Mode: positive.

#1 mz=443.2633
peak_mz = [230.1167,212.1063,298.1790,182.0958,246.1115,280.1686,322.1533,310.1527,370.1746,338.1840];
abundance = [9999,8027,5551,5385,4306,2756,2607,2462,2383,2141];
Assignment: Ion C24H35N4O4+, likely [M+NH4]+ of C24H31N3O4; structure open. Estimated probability 0.98. tR 489 s.
Assigned peaks: 370.1746: C20H24N3O4+ (C4H11N lost); 298.1790: C19H24NO2+; 280.1686: C19H22NO+; 246.1115: C14H16NO3+; 230.1167: C14H16NO2+; 212.1063: C14H14NO+; 182.0958: C13H12N+

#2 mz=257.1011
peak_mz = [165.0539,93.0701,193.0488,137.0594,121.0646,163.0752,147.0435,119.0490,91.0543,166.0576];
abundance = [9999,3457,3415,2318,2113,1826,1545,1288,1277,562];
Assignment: Ion C12H17O6+, likely [M+H]+ of C12H16O6; structure open. Estimated probability 0.96. tR 483 s.
Assigned peaks: 193.0488: C10H9O4+ (C2H8O2 lost); 165.0539: C9H9O3+ (C3H8O3 lost); 163.0752: C10H11O2+ (C2H6O4 lost); 147.0435: C9H7O2+; 137.0594: C8H9O2+; 121.0646: C8H9O+; 119.0490: C8H7O+; 93.0701: C7H9+; 91.0543: C7H7+

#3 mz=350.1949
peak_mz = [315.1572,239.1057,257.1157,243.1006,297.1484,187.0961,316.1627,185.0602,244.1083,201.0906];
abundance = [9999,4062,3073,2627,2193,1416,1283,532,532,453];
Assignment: Unassigned. tR 493 s.

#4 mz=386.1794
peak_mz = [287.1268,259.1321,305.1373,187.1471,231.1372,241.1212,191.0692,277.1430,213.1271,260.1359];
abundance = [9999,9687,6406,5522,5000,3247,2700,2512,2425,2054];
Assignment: Ion C18H28NO8+, likely [M+NH4]+ of C18H24O8; structure open. Estimated probability 1.00. tR 481 s.
Candidates for C18H24O8 [M+NH4]+, with the chance of each: CCCC1CC(C(=O)O)=C(C(=O)O)CC(CC)CC(C(=O)O)=C1C(=O)O, p=13%; 1,2-dicyclopentylcyclobutane-1,2,3,4-tetracarboxylic acid, O=C(O)C1C(C(=O)O)C(C(=O)O)(C2CCCC2)C1(C(=O)O)C1CCCC1, p=6%; not listed, p=81%
Assigned peaks: 305.1373: C17H21O5+ (CH7NO3 lost); 287.1268: C17H19O4+ (CH9NO4 lost); 277.1430: C16H21O4+; 259.1321: C16H19O3+; 231.1372: C15H19O2+; 213.1271: C15H17O+; 191.0692: C11H11O3+; 187.1471: C14H19+

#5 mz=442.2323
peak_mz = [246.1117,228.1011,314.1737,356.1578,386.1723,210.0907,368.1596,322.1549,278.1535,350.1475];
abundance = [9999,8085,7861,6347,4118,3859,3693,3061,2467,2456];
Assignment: Ion C24H32N3O5+, likely [M+H]+ of C24H31N3O5; structure open. Estimated probability 0.98. tR 482 s.
Candidates for C24H31N3O5 [M+H]+, with the chance of each: C=CC(C)(C)c1[nH]c2c3c(ccc2c1CC1NC(=O)C(C)NC1=O)OC(C)(C)C(O)C3O (in silico), p=13%; not listed, p=87%
Assigned peaks: 386.1723: C20H24N3O5+ (C4H8 lost); 368.1596: C20H22N3O4+ (C4H10O lost); 322.1549: C19H20N3O2+; 314.1737: C19H24NO3+; 278.1535: C19H20NO+; 246.1117: C14H16NO3+; 228.1011: C14H14NO2+; 210.0907: C14H12NO+

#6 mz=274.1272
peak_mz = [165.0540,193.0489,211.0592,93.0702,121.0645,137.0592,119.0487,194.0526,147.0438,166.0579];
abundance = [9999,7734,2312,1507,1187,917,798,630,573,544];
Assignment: Ion C12H20NO6+, likely [M+NH4]+ of C12H16O6; structure open. Estimated probability 0.98. tR 484 s.
Assigned peaks: 211.0592: C10H11O5+ (C2H9NO lost); 193.0489: C10H9O4+ (C2H11NO2 lost); 165.0540: C9H9O3+; 147.0438: C9H7O2+; 137.0592: C8H9O2+; 121.0645: C8H9O+; 119.0487: C8H7O+; 93.0702: C7H9+

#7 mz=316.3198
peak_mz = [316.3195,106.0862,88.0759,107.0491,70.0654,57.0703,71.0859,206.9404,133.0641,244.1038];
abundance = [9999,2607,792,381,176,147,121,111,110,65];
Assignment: Composition C19H42NO2+; not identified further. Estimated probability 1.00. tR 493 s.
Assigned peaks: 316.3195: C19H42NO2+ precursor; 71.0859: C5H11+; 57.0703: C4H9+

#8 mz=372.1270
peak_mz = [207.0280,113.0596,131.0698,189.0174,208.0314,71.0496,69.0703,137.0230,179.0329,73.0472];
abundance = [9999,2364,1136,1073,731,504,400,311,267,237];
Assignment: Composition C16H22NO9+; not identified further. Estimated probability 1.00. tR 482 s.
Assigned peaks: 207.0280: C10H7O5+; 131.0698: C6H11O3+; 113.0596: C6H9O2+; 71.0496: C4H7O+; 69.0703: C5H9+

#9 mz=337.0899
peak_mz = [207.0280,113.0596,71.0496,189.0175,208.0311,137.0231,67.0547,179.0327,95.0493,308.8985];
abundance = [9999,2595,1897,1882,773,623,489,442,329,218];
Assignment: Best ion formula, uncertain: C16H17O8+. Estimated probability 0.66. tR 482 s.
Assigned peaks: 207.0280: C10H7O5+; 137.0231: C7H5O3+; 113.0596: C6H9O2+; 71.0496: C4H7O+; 67.0547: C5H7+

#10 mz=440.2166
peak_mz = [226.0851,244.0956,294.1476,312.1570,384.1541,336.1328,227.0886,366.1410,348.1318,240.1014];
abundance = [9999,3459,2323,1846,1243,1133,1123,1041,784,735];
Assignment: Composition C24H30N3O5+; not identified further. Estimated probability 0.95. tR 485 s.
Assigned peaks: 384.1541: C20H22N3O5+ (C4H8 lost); 336.1328: C19H18N3O3+; 294.1476: C19H20NO2+; 240.1014: C15H14NO2+; 226.0851: C14H12NO2+

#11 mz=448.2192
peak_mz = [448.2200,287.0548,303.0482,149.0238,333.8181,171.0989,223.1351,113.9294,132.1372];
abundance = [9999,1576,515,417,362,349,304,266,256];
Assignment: Ion C24H31N3NaO4+, likely [M+Na]+ of C24H31N3O4; structure open. This ion alone may not settle the call. Estimated probability 0.91. tR 480 s.
Assigned peaks: 448.2200: C24H31N3NaO4+ precursor; 223.1351: C16H17N+•; 171.0989: C7H16NaO3+; 149.0238: C8H5O3+; 132.1372: C7H18NO+

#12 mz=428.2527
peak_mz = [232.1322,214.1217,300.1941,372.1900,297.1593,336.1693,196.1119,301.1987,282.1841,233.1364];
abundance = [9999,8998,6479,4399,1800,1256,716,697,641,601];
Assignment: Ion C24H34N3O4+, likely [M+H]+ of C24H33N3O4; structure open. Estimated probability 0.98. tR 478 s.
Candidates for C24H33N3O4 [M+H]+, with the chance of each: C=CC(C)(C)c1[nH]c2c(CC(O)C(C)(C)O)cccc2c1CC1NC(=O)C(C)NC1=O, p=8%; Rubrumazine C, C=CC(C)(C)c1[nH]c2ccc(CC(O)C(C)(C)O)cc2c1CC1NC(=O)C(C)NC1=O, p=5%; not listed, p=87%
Assigned peaks: 297.1593: C18H21N2O2+; 282.1841: C19H24NO+; 232.1322: C14H18NO2+; 214.1217: C14H16NO+; 196.1119: C14H14N+

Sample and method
The study covers: Bacteria, Fungi
Acquired on: Q Exactive Plus
Preparation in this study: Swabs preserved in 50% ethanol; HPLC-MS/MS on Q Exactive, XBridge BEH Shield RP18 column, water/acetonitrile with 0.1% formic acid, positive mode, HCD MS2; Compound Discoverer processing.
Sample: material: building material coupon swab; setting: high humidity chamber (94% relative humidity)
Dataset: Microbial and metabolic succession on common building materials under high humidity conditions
